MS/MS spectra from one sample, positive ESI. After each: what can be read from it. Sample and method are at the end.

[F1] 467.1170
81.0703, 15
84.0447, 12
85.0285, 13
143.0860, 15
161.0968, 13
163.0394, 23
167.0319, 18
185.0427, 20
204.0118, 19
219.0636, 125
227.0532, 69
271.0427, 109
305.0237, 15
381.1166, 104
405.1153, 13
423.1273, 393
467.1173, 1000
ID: Likely formula C19H24O12 ([M+Na]+, ion C19H24NaO12+). Likely class: Organooxygen compounds. (p = 0.94). Eluted at 534 s.
Annotated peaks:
- m/z 163.0394 C9H7O3+
- m/z 167.0319 C6H8NaO4+
- m/z 185.0427 C6H10NaO5+
- m/z 219.0636 C10H12NaO4+
- m/z 227.0532 C8H12NaO6+
- m/z 271.0427 C9H12NaO8+
- m/z 381.1166 C16H22NaO9+ (loss of C3H2O3)
- m/z 423.1273 C18H24NaO10+ (loss of CO2)
- m/z 467.1173 C19H24NaO12+ (precursor)

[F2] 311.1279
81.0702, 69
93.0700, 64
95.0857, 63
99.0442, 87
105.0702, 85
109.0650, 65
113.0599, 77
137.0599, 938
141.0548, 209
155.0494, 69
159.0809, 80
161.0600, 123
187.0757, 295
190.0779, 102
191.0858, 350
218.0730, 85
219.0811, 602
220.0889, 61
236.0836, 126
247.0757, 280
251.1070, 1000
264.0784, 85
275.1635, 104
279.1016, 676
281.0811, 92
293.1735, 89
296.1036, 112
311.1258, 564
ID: No annotation. Eluted at 524 s.

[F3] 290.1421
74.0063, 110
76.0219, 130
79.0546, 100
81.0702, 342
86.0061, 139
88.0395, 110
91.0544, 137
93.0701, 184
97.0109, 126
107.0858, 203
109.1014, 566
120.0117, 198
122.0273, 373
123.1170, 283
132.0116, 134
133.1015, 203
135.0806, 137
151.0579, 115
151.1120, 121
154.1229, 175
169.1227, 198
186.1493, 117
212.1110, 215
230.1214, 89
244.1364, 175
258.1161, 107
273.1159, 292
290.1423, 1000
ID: Likely formula C13H23NO4S ([M+H]+, ion C13H24NO4S+). (p = 0.71). Eluted at 541 s.
Annotated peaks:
- m/z 74.0063 C2H4NS+
- m/z 76.0219 C2H6NS+
- m/z 79.0546 C6H7+
- m/z 81.0702 C6H9+
- m/z 86.0061 C3H4NS+
- m/z 88.0395 C3H6NO2+
- m/z 91.0544 C7H7+
- m/z 93.0701 C7H9+
- m/z 97.0109 C5H5S+
- m/z 107.0858 C8H11+
- m/z 109.1014 C8H13+
- m/z 120.0117 C3H6NO2S+
- m/z 122.0273 C3H8NO2S+
- m/z 123.1170 C9H15+
- m/z 132.0116 C4H6NO2S+
- m/z 133.1015 C10H13+
- m/z 135.0806 C9H11O+
- m/z 151.0579 C9H11S+
- m/z 151.1120 C10H15O+
- m/z 154.1229 C9H16NO+
- m/z 169.1227 C10H17O2+
- m/z 186.1493 C10H20NO2+
- m/z 212.1110 C11H18NOS+ (loss of C2H6O3)
- m/z 230.1214 C11H20NO2S+ (loss of C2H4O2)
- m/z 244.1364 C12H22NO2S+ (loss of CH2O2)
- m/z 258.1161 C12H20NO3S+ (loss of CH4O)
- m/z 273.1159 C13H21O4S+ (loss of NH3)
- m/z 290.1423 C13H24NO4S+ (precursor)

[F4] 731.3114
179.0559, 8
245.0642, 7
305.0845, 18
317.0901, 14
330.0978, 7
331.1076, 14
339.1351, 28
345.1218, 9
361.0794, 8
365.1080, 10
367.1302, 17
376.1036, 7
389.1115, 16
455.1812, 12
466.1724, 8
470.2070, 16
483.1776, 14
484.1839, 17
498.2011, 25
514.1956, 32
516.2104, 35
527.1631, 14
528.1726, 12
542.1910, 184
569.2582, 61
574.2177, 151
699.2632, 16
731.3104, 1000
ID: No annotation. Eluted at 534 s.

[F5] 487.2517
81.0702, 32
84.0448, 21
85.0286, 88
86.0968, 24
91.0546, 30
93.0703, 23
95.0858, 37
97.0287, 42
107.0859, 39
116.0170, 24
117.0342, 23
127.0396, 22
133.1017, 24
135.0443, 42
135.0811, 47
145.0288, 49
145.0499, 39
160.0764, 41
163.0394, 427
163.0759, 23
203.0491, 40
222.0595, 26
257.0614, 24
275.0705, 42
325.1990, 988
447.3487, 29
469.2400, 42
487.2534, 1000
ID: Likely formula C22H40O10 ([M+Na]+, ion C22H40NaO10+). (p = 0.94). Eluted at 547 s.
Annotated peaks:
- m/z 85.0286 C4H5O2+
- m/z 97.0287 C5H5O2+
- m/z 135.0443 C8H7O2+
- m/z 135.0811 C9H11O+
- m/z 145.0288 C9H5O2+
- m/z 163.0394 C9H7O3+
- m/z 325.1990 C16H30NaO5+
- m/z 469.2400 C22H38NaO9+ (loss of H2O)
- m/z 487.2534 C22H40NaO10+ (precursor)

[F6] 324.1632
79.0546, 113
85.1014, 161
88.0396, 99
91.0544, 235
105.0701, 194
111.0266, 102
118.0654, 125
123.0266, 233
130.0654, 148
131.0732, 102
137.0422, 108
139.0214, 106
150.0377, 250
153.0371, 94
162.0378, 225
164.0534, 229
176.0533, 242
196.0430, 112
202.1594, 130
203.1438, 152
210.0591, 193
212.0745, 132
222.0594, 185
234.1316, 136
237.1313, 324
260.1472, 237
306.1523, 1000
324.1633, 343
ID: Composition C17H26NO3S+; not identified further. (p = 0.99). Eluted at 547 s.
Annotated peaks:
- m/z 79.0546 C6H7+
- m/z 85.1014 C6H13+
- m/z 88.0396 C3H6NO2+
- m/z 91.0544 C7H7+
- m/z 105.0701 C8H9+
- m/z 111.0266 C6H7S+
- m/z 118.0654 C8H8N+
- m/z 123.0266 C7H7S+
- m/z 130.0654 C9H8N+
- m/z 131.0732 C9H9N+•
- m/z 137.0422 C8H9S+
- m/z 139.0214 C7H7OS+
- m/z 150.0377 C8H8NS+
- m/z 153.0371 C8H9OS+
- m/z 162.0378 C9H8NS+
- m/z 164.0534 C9H10NS+
- m/z 176.0533 C10H10NS+
- m/z 196.0430 C9H10NO2S+
- m/z 202.1594 C14H20N+
- m/z 203.1438 C14H19O+
- m/z 210.0591 C10H12NO2S+
- m/z 212.0745 C10H14NO2S+
- m/z 222.0594 C11H12NO2S+
- m/z 234.1316 C14H20NS+ (loss of C3H6O3)
- m/z 237.1313 C14H21OS+ (loss of C3H5NO2)
- m/z 260.1472 C16H22NS+ (loss of CH2O2 + H2O)
- m/z 306.1523 C17H24NO2S+ (loss of H2O)
- m/z 324.1633 C17H26NO3S+ (precursor)

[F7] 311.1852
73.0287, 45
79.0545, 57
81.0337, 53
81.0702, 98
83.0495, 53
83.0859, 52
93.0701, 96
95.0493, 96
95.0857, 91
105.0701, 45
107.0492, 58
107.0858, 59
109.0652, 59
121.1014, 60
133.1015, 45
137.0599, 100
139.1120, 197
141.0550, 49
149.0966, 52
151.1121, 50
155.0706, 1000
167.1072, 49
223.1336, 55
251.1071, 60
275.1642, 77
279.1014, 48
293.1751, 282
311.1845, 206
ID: Ion formula probably C17H27O5+. (p = 0.69). Eluted at 538 s.
Annotated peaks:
- m/z 73.0287 C3H5O2+
- m/z 79.0545 C6H7+
- m/z 81.0337 C5H5O+
- m/z 81.0702 C6H9+
- m/z 83.0495 C5H7O+
- m/z 83.0859 C6H11+
- m/z 93.0701 C7H9+
- m/z 95.0493 C6H7O+
- m/z 95.0857 C7H11+
- m/z 105.0701 C8H9+
- m/z 107.0492 C7H7O+
- m/z 107.0858 C8H11+
- m/z 109.0652 C7H9O+
- m/z 121.1014 C9H13+
- m/z 133.1015 C10H13+
- m/z 137.0599 C8H9O2+
- m/z 139.1120 C9H15O+
- m/z 141.0550 C7H9O3+
- m/z 149.0966 C10H13O+
- m/z 151.1121 C10H15O+
- m/z 155.0706 C8H11O3+
- m/z 167.1072 C10H15O2+
- m/z 223.1336 C13H19O3+ (loss of C4H8O2)
- m/z 275.1642 C17H23O3+ (loss of 2 H2O)
- m/z 293.1751 C17H25O4+ (loss of H2O)
- m/z 311.1845 C17H27O5+ (precursor)

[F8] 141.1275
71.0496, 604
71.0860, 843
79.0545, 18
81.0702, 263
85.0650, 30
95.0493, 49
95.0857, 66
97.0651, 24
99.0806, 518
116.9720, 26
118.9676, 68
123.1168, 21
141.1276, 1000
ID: Composition C9H17O+; not identified further. (p = 1.00). Eluted at 537 s.
Annotated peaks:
- m/z 71.0496 C4H7O+ (loss of C5H10)
- m/z 71.0860 C5H11+ (loss of C4H6O)
- m/z 81.0702 C6H9+ (loss of C3H8O)
- m/z 95.0857 C7H11+ (loss of C2H6O)
- m/z 99.0806 C6H11O+ (loss of C3H6)
- m/z 141.1276 C9H17O+ (precursor)

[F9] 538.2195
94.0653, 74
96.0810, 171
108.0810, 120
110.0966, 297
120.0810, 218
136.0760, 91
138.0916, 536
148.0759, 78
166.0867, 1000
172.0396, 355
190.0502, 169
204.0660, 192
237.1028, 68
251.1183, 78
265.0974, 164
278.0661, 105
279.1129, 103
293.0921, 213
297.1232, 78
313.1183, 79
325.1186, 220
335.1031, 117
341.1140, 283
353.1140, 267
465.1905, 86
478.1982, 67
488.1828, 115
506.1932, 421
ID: Likely formula C28H31N3O8 ([M+H]+, ion C28H32N3O8+). (p = 0.94). Eluted at 525 s.
Annotated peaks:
- m/z 94.0653 C6H8N+
- m/z 96.0810 C6H10N+
- m/z 108.0810 C7H10N+
- m/z 110.0966 C7H12N+
- m/z 120.0810 C8H10N+
- m/z 136.0760 C8H10NO+
- m/z 138.0916 C8H12NO+
- m/z 148.0759 C9H10NO+
- m/z 166.0867 C9H12NO2+
- m/z 172.0396 C10H6NO2+
- m/z 190.0502 C10H8NO3+
- m/z 204.0660 C11H10NO3+
- m/z 237.1028 C15H13N2O+
- m/z 251.1183 C16H15N2O+
- m/z 265.0974 C16H13N2O2+
- m/z 278.0661 C13H12NO6+
- m/z 279.1129 C17H15N2O2+
- m/z 293.0921 C17H13N2O3+
- m/z 297.1232 C17H17N2O3+
- m/z 313.1183 C17H17N2O4+
- m/z 325.1186 C18H17N2O4+
- m/z 335.1031 C19H15N2O4+
- m/z 341.1140 C18H17N2O5+
- m/z 353.1140 C19H17N2O5+
- m/z 465.1905 C27H29O7+ (loss of CH3N3O)
- m/z 478.1982 C26H28N3O6+ (loss of C2H4O2)
- m/z 488.1828 C27H26N3O6+ (loss of CH6O2)
- m/z 506.1932 C27H28N3O7+ (loss of CH4O)

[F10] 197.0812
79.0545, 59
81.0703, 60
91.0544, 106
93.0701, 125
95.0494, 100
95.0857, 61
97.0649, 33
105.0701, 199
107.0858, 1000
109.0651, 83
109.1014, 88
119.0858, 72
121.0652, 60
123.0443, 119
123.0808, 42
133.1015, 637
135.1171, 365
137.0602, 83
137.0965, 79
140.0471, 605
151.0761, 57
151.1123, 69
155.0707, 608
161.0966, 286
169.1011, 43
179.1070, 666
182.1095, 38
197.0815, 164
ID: Likely formula C10H12O4 ([M+H]+, ion C10H13O4+). (p = 0.97). Eluted at 535 s.
Chance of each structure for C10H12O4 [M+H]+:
- 3',5'-Dimethoxy-4'-hydroxyacetophenone, COc1cc(C(C)=O)cc(OC)c1O (15%)
- 1-(3-hydroxy-4,5-dimethoxyphenyl)ethanone, COc1cc(C(C)=O)cc(O)c1OC (4%)
- something else (81%)
Annotated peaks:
- m/z 79.0545 C6H7+
- m/z 81.0703 C6H9+
- m/z 91.0544 C7H7+
- m/z 93.0701 C7H9+
- m/z 95.0494 C6H7O+
- m/z 95.0857 C7H11+
- m/z 105.0701 C8H9+ (loss of C2H4O4)
- m/z 107.0858 C8H11+ (loss of C2H2O4)
- m/z 109.0651 C7H9O+ (loss of C3H4O3)
- m/z 109.1014 C8H13+ (loss of C2O4)
- m/z 119.0858 C9H11+ (loss of CH2O4)
- m/z 121.0652 C8H9O+ (loss of C2H4O3)
- m/z 123.0443 C7H7O2+ (loss of C3H6O2)
- m/z 123.0808 C8H11O+ (loss of C2H2O3)
- m/z 137.0602 C8H9O2+ (loss of C2H4O2)
- m/z 140.0471 C7H8O3+•
- m/z 151.0761 C9H11O2+ (loss of CH2O2)
- m/z 155.0707 C8H11O3+ (loss of C2H2O)
- m/z 197.0815 C10H13O4+ (precursor)

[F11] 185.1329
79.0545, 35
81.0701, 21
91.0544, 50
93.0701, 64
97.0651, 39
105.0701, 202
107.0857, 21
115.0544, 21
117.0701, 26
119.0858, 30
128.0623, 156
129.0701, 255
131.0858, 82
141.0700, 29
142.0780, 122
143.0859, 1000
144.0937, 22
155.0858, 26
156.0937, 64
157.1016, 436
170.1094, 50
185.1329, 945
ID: Composition C14H17+; not identified further. (p = 1.00). Eluted at 534 s.
Annotated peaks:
- m/z 91.0544 C7H7+ (loss of C7H10)
- m/z 93.0701 C7H9+ (loss of C7H8)
- m/z 105.0701 C8H9+ (loss of C6H8)
- m/z 128.0623 C10H8+•
- m/z 129.0701 C10H9+ (loss of C4H8)
- m/z 131.0858 C10H11+ (loss of C4H6)
- m/z 142.0780 C11H10+•
- m/z 143.0859 C11H11+ (loss of C3H6)
- m/z 157.1016 C12H13+ (loss of C2H4)
- m/z 185.1329 C14H17+ (precursor)

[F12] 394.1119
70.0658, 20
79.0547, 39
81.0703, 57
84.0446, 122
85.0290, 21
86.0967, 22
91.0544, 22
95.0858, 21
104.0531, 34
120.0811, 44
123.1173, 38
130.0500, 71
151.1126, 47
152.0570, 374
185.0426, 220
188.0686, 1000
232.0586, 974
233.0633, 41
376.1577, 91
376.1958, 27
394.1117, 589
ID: Likely formula C16H21NO9 ([M+Na]+, ion C16H21NNaO9+). (p = 0.94). Eluted at 530 s.
Chance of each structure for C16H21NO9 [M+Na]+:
- O=C(NC(Cc1ccccc1)C(=O)O)OC1OC(CO)C(O)C(O)C1O (45%)
- something else (55%)
Annotated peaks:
- m/z 81.0703 C6H9+
- m/z 84.0446 C4H6NO+
- m/z 120.0811 C8H10N+
- m/z 130.0500 C5H8NO3+
- m/z 151.1126 C10H15O+
- m/z 185.0426 C6H10NaO5+
- m/z 188.0686 C9H11NNaO2+
- m/z 232.0586 C10H11NNaO4+
- m/z 394.1117 C16H21NNaO9+ (precursor)

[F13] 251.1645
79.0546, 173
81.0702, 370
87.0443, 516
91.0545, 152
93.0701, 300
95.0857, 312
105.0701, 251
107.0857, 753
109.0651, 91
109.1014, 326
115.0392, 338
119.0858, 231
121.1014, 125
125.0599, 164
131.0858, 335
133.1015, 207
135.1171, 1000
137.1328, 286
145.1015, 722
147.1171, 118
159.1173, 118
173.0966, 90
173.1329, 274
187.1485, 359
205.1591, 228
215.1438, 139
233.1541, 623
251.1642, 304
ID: Composition C15H23O3+; not identified further. (p = 1.00). Eluted at 528 s.
Annotated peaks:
- m/z 79.0546 C6H7+
- m/z 81.0702 C6H9+
- m/z 87.0443 C4H7O2+
- m/z 91.0545 C7H7+
- m/z 93.0701 C7H9+
- m/z 95.0857 C7H11+
- m/z 105.0701 C8H9+
- m/z 107.0857 C8H11+
- m/z 109.0651 C7H9O+
- m/z 109.1014 C8H13+
- m/z 115.0392 C5H7O3+
- m/z 119.0858 C9H11+
- m/z 121.1014 C9H13+
- m/z 125.0599 C7H9O2+
- m/z 131.0858 C10H11+
- m/z 133.1015 C10H13+
- m/z 135.1171 C10H15+
- m/z 137.1328 C10H17+
- m/z 145.1015 C11H13+
- m/z 147.1171 C11H15+
- m/z 159.1173 C12H15+ (loss of C3H8O3)
- m/z 173.0966 C12H13O+ (loss of C3H10O2)
- m/z 173.1329 C13H17+ (loss of C2H6O3)
- m/z 187.1485 C14H19+ (loss of CH2O2 + H2O)
- m/z 205.1591 C14H21O+ (loss of CH2O2)
- m/z 215.1438 C15H19O+ (loss of 2 H2O)
- m/z 233.1541 C15H21O2+ (loss of H2O)
- m/z 251.1642 C15H23O3+ (precursor)

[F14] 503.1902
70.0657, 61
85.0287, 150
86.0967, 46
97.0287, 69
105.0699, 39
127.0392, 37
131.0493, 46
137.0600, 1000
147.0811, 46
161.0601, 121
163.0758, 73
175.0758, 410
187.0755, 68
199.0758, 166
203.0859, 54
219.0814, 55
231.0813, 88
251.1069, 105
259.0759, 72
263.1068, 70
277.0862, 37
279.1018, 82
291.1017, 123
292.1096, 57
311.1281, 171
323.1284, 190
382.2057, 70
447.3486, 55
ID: Composition C26H31O10+; not identified further. (p = 1.00). Eluted at 527 s.
Annotated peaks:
- m/z 85.0287 C4H5O2+
- m/z 97.0287 C5H5O2+
- m/z 131.0493 C9H7O+
- m/z 137.0600 C8H9O2+
- m/z 147.0811 C10H11O+
- m/z 161.0601 C10H9O2+
- m/z 163.0758 C10H11O2+
- m/z 175.0758 C11H11O2+
- m/z 187.0755 C12H11O2+
- m/z 199.0758 C13H11O2+
- m/z 203.0859 C16H11+
- m/z 219.0814 C16H11O+
- m/z 231.0813 C17H11O+
- m/z 251.1069 C17H15O2+
- m/z 259.0759 C18H11O2+
- m/z 263.1068 C18H15O2+
- m/z 279.1018 C18H15O3+
- m/z 291.1017 C19H15O3+
- m/z 311.1281 C19H19O4+
- m/z 323.1284 C20H19O4+

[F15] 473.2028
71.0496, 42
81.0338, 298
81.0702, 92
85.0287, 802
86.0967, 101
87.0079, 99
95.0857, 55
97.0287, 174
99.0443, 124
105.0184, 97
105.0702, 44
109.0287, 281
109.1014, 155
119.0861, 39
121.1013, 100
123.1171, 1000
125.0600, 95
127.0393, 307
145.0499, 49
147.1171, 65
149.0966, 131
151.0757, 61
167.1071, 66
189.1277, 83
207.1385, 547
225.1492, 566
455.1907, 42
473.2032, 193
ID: Formula only (level 4): C22H32O11, [M+H]+. Eluted at 530 s.
Annotated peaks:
- m/z 71.0496 C4H7O+
- m/z 81.0338 C5H5O+
- m/z 81.0702 C6H9+
- m/z 85.0287 C4H5O2+
- m/z 87.0079 C3H3O3+
- m/z 95.0857 C7H11+
- m/z 97.0287 C5H5O2+
- m/z 99.0443 C5H7O2+
- m/z 105.0184 C3H5O4+
- m/z 105.0702 C8H9+
- m/z 109.0287 C6H5O2+
- m/z 109.1014 C8H13+
- m/z 121.1013 C9H13+
- m/z 123.1171 C9H15+
- m/z 125.0600 C7H9O2+
- m/z 127.0393 C6H7O3+
- m/z 145.0499 C6H9O4+
- m/z 147.1171 C11H15+
- m/z 149.0966 C10H13O+
- m/z 151.0757 C9H11O2+
- m/z 167.1071 C10H15O2+
- m/z 189.1277 C13H17O+
- m/z 207.1385 C13H19O2+
- m/z 225.1492 C13H21O3+
- m/z 455.1907 C22H31O10+ (loss of H2O)
- m/z 473.2032 C22H33O11+ (precursor)

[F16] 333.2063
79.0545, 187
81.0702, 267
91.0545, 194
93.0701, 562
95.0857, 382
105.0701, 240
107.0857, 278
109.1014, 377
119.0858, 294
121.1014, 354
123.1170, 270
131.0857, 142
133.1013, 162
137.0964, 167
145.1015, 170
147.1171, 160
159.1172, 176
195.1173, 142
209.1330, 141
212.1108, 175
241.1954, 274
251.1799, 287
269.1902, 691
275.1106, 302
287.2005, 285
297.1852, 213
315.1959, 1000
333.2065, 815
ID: Likely formula C20H28O4 ([M+H]+, ion C20H29O4+). (p = 0.70). Eluted at 544 s.
Chance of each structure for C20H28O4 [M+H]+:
- CC(C)(O)c1ccc2c(c1)C(O)CC1C(C)(C(=O)O)CCCC21C (22%)
- C=C1CC23CC1C(O)CC2C1(C)CCCC(C)(C(=O)O)C1C3C=O (8%)
- 7beta,12alpha-Dihydroxykaurenolide, C=C1CC23CC1C(O)CC2C1(C)CCCC2(C)C(=O)OC(C21)C3O (7%)
- C=C1C(=O)C23CCC4C(C)(C(=O)O)CCCC4(C)C2C(O)CC1C3 (4%)
- C=C1C(=O)C23CCC4C(C)(C(=O)O)CCCC4(C)C2CCC1(O)C3 (4%)
- something else (55%)
Annotated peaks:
- m/z 79.0545 C6H7+
- m/z 81.0702 C6H9+
- m/z 91.0545 C7H7+
- m/z 93.0701 C7H9+
- m/z 95.0857 C7H11+
- m/z 105.0701 C8H9+
- m/z 107.0857 C8H11+
- m/z 109.1014 C8H13+
- m/z 119.0858 C9H11+
- m/z 121.1014 C9H13+
- m/z 123.1170 C9H15+
- m/z 131.0857 C10H11+
- m/z 133.1013 C10H13+
- m/z 137.0964 C9H13O+
- m/z 145.1015 C11H13+
- m/z 147.1171 C11H15+
- m/z 159.1172 C12H15+
- m/z 241.1954 C18H25+ (loss of C2H4O4)
- m/z 251.1799 C19H23+ (loss of CH6O4)
- m/z 269.1902 C19H25O+ (loss of CH2O2 + H2O)
- m/z 287.2005 C19H27O2+ (loss of CH2O2)
- m/z 297.1852 C20H25O2+ (loss of 2 H2O)
- m/z 315.1959 C20H27O3+ (loss of H2O)
- m/z 333.2065 C20H29O4+ (precursor)

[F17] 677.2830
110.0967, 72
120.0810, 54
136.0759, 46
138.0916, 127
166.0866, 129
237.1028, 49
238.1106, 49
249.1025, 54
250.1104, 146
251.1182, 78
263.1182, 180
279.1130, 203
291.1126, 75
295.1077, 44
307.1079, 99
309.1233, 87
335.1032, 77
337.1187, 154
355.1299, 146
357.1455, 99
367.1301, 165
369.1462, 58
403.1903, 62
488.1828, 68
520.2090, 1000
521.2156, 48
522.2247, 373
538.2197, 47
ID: Likely formula C35H40N4O10 ([M+H]+, ion C35H41N4O10+). Likely class: Tetrapyrroles and derivatives. (p = 0.92). Eluted at 528 s.
Annotated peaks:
- m/z 110.0967 C7H12N+
- m/z 120.0810 C8H10N+
- m/z 136.0759 C8H10NO+
- m/z 138.0916 C8H12NO+
- m/z 166.0866 C9H12NO2+
- m/z 237.1028 C15H13N2O+
- m/z 249.1025 C16H13N2O+
- m/z 250.1104 C16H14N2O+•
- m/z 251.1182 C16H15N2O+
- m/z 263.1182 C17H15N2O+
- m/z 279.1130 C17H15N2O2+
- m/z 291.1126 C18H15N2O2+
- m/z 295.1077 C17H15N2O3+
- m/z 307.1079 C18H15N2O3+
- m/z 309.1233 C18H17N2O3+
- m/z 335.1032 C19H15N2O4+
- m/z 337.1187 C19H17N2O4+
- m/z 355.1299 C19H19N2O5+
- m/z 357.1455 C19H21N2O5+
- m/z 367.1301 C20H19N2O5+
- m/z 369.1462 C20H21N2O5+
- m/z 488.1828 C27H26N3O6+
- m/z 520.2090 C28H30N3O7+
- m/z 522.2247 C28H32N3O7+
- m/z 538.2197 C28H32N3O8+

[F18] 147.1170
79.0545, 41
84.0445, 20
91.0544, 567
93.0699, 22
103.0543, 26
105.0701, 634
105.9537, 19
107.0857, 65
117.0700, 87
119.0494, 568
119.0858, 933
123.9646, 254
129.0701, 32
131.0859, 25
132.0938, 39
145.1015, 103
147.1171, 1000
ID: Composition C11H15+; not identified further. (p = 1.00). Eluted at 531 s.
Annotated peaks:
- m/z 79.0545 C6H7+ (loss of C5H8)
- m/z 91.0544 C7H7+ (loss of C4H8)
- m/z 105.0701 C8H9+ (loss of C3H6)
- m/z 107.0857 C8H11+ (loss of C3H4)
- m/z 117.0700 C9H9+ (loss of C2H6)
- m/z 119.0858 C9H11+ (loss of C2H4)
- m/z 147.1171 C11H15+ (precursor)

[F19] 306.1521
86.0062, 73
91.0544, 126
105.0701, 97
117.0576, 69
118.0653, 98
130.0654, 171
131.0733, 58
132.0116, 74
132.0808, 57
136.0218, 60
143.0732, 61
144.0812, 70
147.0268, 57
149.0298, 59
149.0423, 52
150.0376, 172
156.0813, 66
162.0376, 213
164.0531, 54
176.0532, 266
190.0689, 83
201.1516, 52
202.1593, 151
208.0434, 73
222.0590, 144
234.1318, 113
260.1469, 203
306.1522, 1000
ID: Composition C17H24NO2S+; not identified further. This ion alone may not settle the call. (p = 0.96). Eluted at 547 s.
Annotated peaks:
- m/z 86.0062 C3H4NS+
- m/z 91.0544 C7H7+
- m/z 105.0701 C8H9+
- m/z 117.0576 C8H7N+•
- m/z 118.0653 C8H8N+
- m/z 130.0654 C9H8N+
- m/z 131.0733 C9H9N+•
- m/z 132.0116 C4H6NO2S+
- m/z 132.0808 C9H10N+
- m/z 136.0218 C7H6NS+
- m/z 143.0732 C10H9N+•
- m/z 144.0812 C10H10N+
- m/z 147.0268 C9H7S+
- m/z 149.0298 C8H7NS+•
- m/z 149.0423 C9H9S+
- m/z 150.0376 C8H8NS+
- m/z 156.0813 C11H10N+
- m/z 162.0376 C9H8NS+
- m/z 164.0531 C9H10NS+
- m/z 176.0532 C10H10NS+
- m/z 190.0689 C11H12NS+
- m/z 201.1516 C14H19N+•
- m/z 202.1593 C14H20N+
- m/z 208.0434 C10H10NO2S+ (loss of C7H14)
- m/z 222.0590 C11H12NO2S+ (loss of C6H12)
- m/z 234.1318 C14H20NS+ (loss of C3H4O2)
- m/z 260.1469 C16H22NS+ (loss of CH2O2)
- m/z 306.1522 C17H24NO2S+ (precursor)

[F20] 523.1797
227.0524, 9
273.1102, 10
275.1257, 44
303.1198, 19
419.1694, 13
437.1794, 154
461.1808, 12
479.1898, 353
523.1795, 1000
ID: Likely formula C23H32O12 ([M+Na]+, ion C23H32NaO12+). (p = 0.95). Eluted at 533 s.
Annotated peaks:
- m/z 275.1257 C14H20NaO4+
- m/z 303.1198 C15H20NaO5+
- m/z 437.1794 C20H30NaO9+ (loss of C3H2O3)
- m/z 479.1898 C22H32NaO10+ (loss of CO2)
- m/z 523.1795 C23H32NaO12+ (precursor)

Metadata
Organism or sample type: Solanum lycopersicum
MS platform: Q Exactive
Study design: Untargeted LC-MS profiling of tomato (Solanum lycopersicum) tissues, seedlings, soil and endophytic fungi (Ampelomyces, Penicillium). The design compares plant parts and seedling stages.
Material: Mesocarp
Method: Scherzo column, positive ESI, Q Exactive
Extract: methanol-water (1:1)
Title: Tomato Endophyte Positive Mode
Keywords: Tomato, Endophyte
Repository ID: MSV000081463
